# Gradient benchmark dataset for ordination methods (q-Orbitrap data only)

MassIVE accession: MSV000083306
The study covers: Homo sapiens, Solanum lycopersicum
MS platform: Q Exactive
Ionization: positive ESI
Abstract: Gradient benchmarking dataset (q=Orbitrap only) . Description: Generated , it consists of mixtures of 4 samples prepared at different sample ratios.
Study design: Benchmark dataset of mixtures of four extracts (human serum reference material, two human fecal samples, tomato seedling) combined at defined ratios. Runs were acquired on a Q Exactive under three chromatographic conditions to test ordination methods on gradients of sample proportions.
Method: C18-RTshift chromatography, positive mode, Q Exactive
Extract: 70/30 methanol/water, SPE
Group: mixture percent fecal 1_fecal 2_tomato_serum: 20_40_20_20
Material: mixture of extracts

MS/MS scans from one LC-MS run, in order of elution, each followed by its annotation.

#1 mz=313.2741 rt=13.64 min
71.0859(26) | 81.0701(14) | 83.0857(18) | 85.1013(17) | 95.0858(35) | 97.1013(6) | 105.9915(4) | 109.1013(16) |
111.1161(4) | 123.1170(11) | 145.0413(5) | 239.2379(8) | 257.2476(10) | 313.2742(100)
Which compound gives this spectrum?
Ion formula C19H37O3+; adduct and structure open. Class: Glycerolipids. Estimated probability 1.00.
Fragment ions: 313.2742 = C19H37O3+ precursor | 257.2476 = C16H33O2+ (C3H4O lost) | 239.2379 = C16H31O+ (C3H6O2 lost) | 123.1170 = C9H15+ | 111.1161 = C8H15+ | 109.1013 = C8H13+ | 97.1013 = C7H13+ | 95.0858 = C7H11+ | 85.1013 = C6H13+ | 83.0857 = C6H11+ | 81.0701 = C6H9+ | 71.0859 = C5H11+

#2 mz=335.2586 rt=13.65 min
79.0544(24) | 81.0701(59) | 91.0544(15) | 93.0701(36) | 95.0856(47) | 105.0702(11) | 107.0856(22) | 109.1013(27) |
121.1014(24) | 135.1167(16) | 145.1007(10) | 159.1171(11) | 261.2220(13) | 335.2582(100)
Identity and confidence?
Ion formula C21H35O3+; adduct and structure open. Estimated probability 1.00.
Fragment ions: 335.2582 = C21H35O3+ precursor | 261.2220 = C18H29O+ (C3H6O2 lost) | 159.1171 = C12H15+ | 145.1007 = C11H13+ | 109.1013 = C8H13+ | 107.0856 = C8H11+ | 105.0702 = C8H9+ | 95.0856 = C7H11+ | 93.0701 = C7H9+ | 91.0544 = C7H7+ | 81.0701 = C6H9+ | 79.0544 = C6H7+

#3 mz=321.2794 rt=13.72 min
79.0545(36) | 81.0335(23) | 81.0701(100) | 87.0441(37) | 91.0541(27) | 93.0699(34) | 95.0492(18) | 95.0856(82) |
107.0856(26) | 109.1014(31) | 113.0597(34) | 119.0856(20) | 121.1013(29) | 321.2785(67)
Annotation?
Ion formula C21H37O2+; adduct and structure open. Estimated probability 1.00.
Fragment ions: 321.2785 = C21H37O2+ precursor | 119.0856 = C9H11+ | 113.0597 = C6H9O2+ | 109.1014 = C8H13+ | 107.0856 = C8H11+ | 95.0856 = C7H11+ | 95.0492 = C6H7O+ | 93.0699 = C7H9+ | 91.0541 = C7H7+ | 87.0441 = C4H7O2+ | 81.0701 = C6H9+ | 81.0335 = C5H5O+ | 79.0545 = C6H7+

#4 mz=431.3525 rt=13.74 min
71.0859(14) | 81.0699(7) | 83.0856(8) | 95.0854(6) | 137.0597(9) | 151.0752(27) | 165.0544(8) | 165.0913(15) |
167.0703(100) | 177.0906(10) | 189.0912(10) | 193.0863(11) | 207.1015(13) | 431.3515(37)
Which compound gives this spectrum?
Ion formula C28H47O3+; adduct and structure open. Estimated probability 0.99.
Fragment ions: 431.3515 = C28H47O3+ precursor | 207.1015 = C12H15O3+ | 193.0863 = C11H13O3+ | 189.0912 = C12H13O2+ | 177.0906 = C11H13O2+ | 167.0703 = C9H11O3+ | 165.0913 = C10H13O2+ | 165.0544 = C9H9O3+ | 151.0752 = C9H11O2+ | 137.0597 = C8H9O2+ | 95.0854 = C7H11+ | 83.0856 = C6H11+ | 81.0699 = C6H9+ | 71.0859 = C5H11+

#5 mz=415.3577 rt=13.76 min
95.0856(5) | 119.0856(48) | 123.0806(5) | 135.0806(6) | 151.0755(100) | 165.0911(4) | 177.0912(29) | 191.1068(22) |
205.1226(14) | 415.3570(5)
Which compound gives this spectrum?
Ion formula C28H47O2+; adduct and structure open. Estimated probability 0.98.
Fragment ions: 415.3570 = C28H47O2+ precursor | 205.1226 = C13H17O2+ | 191.1068 = C12H15O2+ | 177.0912 = C11H13O2+ | 165.0911 = C10H13O2+ | 151.0755 = C9H11O2+ | 135.0806 = C9H11O+ | 123.0806 = C8H11O+ | 119.0856 = C9H11+ | 95.0856 = C7H11+

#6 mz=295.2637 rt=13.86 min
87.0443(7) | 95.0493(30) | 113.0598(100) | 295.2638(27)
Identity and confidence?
Ion formula C19H35O2+; adduct and structure open. Estimated probability 0.99.
Fragment ions: 295.2638 = C19H35O2+ precursor | 113.0598 = C6H9O2+ | 95.0493 = C6H7O+ | 87.0443 = C4H7O2+

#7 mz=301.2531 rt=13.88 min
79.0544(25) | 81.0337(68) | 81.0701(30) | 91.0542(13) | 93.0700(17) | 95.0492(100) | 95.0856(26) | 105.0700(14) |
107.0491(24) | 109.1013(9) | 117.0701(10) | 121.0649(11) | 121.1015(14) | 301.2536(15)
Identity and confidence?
Ion formula C21H33O+; adduct and structure open. Estimated probability 0.99.
Structure candidates, most likely first: 2-[(1E,8Z,11Z)-heptadeca-1,8,11-trienyl]furan, CCCCCC=CCC=CCCCCCC=Cc1ccco1 as [M+H]+, p=0.44 | 1,4-Epoxy-16-hydroxyheneicos-1,3,12,14-tetraene, CCCCCC(O)C=CC=CCCCCCCCc1ccco1 as [M+H-H2O]+, p=0.09 | not listed, p=0.47
Fragment ions: 301.2536 = C21H33O+ precursor | 121.0649 = C8H9O+ | 117.0701 = C9H9+ | 109.1013 = C8H13+ | 107.0491 = C7H7O+ | 105.0700 = C8H9+ | 95.0856 = C7H11+ | 95.0492 = C6H7O+ | 93.0700 = C7H9+ | 91.0542 = C7H7+ | 81.0701 = C6H9+ | 81.0337 = C5H5O+ | 79.0544 = C6H7+

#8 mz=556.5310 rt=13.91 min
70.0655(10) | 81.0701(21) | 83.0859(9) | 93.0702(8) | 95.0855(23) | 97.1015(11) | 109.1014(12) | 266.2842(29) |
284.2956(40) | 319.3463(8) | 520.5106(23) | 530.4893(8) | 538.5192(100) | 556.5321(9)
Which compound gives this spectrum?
Ion C34H70NO4+, likely [M+H]+ of C34H69NO4; structure open. Class: Sphingolipids. Estimated probability 0.95.
Fragment ions: 556.5321 = C34H70NO4+ precursor | 538.5192 = C34H68NO3+ (H2O lost) | 520.5106 = C34H66NO2+ (2 H2O lost) | 284.2956 = C18H38NO+ | 266.2842 = C18H36N+ | 109.1014 = C8H13+ | 97.1015 = C7H13+ | 95.0855 = C7H11+ | 93.0702 = C7H9+ | 83.0859 = C6H11+ | 81.0701 = C6H9+ | 70.0655 = C4H8N+

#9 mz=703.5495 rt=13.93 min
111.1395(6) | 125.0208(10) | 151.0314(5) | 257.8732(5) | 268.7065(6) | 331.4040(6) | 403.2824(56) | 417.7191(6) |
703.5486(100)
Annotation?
Unknown.

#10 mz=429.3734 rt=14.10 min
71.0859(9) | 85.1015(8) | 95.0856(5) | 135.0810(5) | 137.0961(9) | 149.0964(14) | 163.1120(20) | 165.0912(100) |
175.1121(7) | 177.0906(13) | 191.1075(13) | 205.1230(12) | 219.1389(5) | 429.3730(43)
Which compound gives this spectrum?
Ion formula C29H49O2+; adduct and structure open. Estimated probability 0.98.
Fragment ions: 429.3730 = C29H49O2+ precursor | 219.1389 = C14H19O2+ | 205.1230 = C13H17O2+ | 191.1075 = C12H15O2+ | 177.0906 = C11H13O2+ | 175.1121 = C12H15O+ | 165.0912 = C10H13O2+ | 163.1120 = C11H15O+ | 149.0964 = C10H13O+ | 137.0961 = C9H13O+ | 135.0810 = C9H11O+ | 95.0856 = C7H11+ | 85.1015 = C6H13+ | 71.0859 = C5H11+

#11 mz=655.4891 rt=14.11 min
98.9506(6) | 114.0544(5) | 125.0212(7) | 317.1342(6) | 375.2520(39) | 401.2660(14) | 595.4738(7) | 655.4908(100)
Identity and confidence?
Not annotated.

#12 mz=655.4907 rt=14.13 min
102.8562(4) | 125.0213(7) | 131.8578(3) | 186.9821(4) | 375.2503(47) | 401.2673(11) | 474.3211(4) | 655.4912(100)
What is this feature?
Unassigned.

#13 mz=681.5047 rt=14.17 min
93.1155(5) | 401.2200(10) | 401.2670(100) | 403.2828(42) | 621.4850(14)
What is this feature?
No annotation.

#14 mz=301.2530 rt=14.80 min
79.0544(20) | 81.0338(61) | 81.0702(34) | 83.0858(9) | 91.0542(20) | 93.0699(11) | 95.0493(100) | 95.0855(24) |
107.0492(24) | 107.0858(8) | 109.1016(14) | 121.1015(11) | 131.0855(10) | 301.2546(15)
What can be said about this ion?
Ion formula C21H33O+; adduct and structure open. Estimated probability 0.98.
Structure candidates for C21H32O [M+H]+, most likely first: 2-[(1E,8Z,11Z)-heptadeca-1,8,11-trienyl]furan, CCCCCC=CCC=CCCCCCC=Cc1ccco1, p=0.19 | not listed, p=0.81
Fragment ions: 301.2546 = C21H33O+ precursor | 131.0855 = C10H11+ | 109.1016 = C8H13+ | 107.0858 = C8H11+ | 107.0492 = C7H7O+ | 95.0855 = C7H11+ | 95.0493 = C6H7O+ | 93.0699 = C7H9+ | 91.0542 = C7H7+ | 83.0858 = C6H11+ | 81.0702 = C6H9+ | 81.0338 = C5H5O+ | 79.0544 = C6H7+

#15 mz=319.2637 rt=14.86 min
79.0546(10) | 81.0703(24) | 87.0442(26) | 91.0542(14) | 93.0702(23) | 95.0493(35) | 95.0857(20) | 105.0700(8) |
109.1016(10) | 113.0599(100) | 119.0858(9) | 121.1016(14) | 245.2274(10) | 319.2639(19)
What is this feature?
Ion formula C21H35O2+; adduct and structure open. Estimated probability 1.00.
Fragment ions: 319.2639 = C21H35O2+ precursor | 245.2274 = C18H29+ (C3H6O2 lost) | 119.0858 = C9H11+ | 113.0599 = C6H9O2+ | 109.1016 = C8H13+ | 105.0700 = C8H9+ | 95.0857 = C7H11+ | 95.0493 = C6H7O+ | 93.0702 = C7H9+ | 91.0542 = C7H7+ | 87.0442 = C4H7O2+ | 81.0703 = C6H9+ | 79.0546 = C6H7+

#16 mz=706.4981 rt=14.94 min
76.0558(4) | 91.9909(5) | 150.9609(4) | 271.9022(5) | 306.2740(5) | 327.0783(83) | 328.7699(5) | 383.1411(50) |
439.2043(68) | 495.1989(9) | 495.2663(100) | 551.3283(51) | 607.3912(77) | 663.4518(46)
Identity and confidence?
No annotation.

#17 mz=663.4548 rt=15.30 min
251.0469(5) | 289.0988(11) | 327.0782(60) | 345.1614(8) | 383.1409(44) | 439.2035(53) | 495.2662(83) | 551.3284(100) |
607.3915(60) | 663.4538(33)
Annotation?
Tentative: Tris(2,4-di-tert-butylphenyl)phosphate (C42H63O4P, [M+H]+), CC(C)(C)c1ccc(OP(=O)(Oc2ccc(C(C)(C)C)cc2C(C)(C)C)Oc2ccc(C(C)(C)C)cc2C(C)(C)C)c(C(C)(C)C)c1, or a close isomer.
Fragment ions: 663.4538 = C42H64O4P+ precursor | 607.3915 = C38H56O4P+ (C4H8 lost) | 551.3284 = C34H48O4P+ | 495.2662 = C30H40O4P+ | 439.2035 = C26H32O4P+ | 383.1409 = C22H24O4P+

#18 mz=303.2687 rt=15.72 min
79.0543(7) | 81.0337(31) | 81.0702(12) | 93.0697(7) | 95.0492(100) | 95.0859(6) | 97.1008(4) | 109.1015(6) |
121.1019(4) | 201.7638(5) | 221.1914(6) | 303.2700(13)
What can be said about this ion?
Ion formula C21H35O+; adduct and structure open. Estimated probability 0.99.
Fragment ions: 303.2700 = C21H35O+ precursor | 109.1015 = C8H13+ | 97.1008 = C7H13+ | 95.0859 = C7H11+ | 95.0492 = C6H7O+ | 93.0697 = C7H9+ | 81.0702 = C6H9+ | 81.0337 = C5H5O+ | 79.0543 = C6H7+
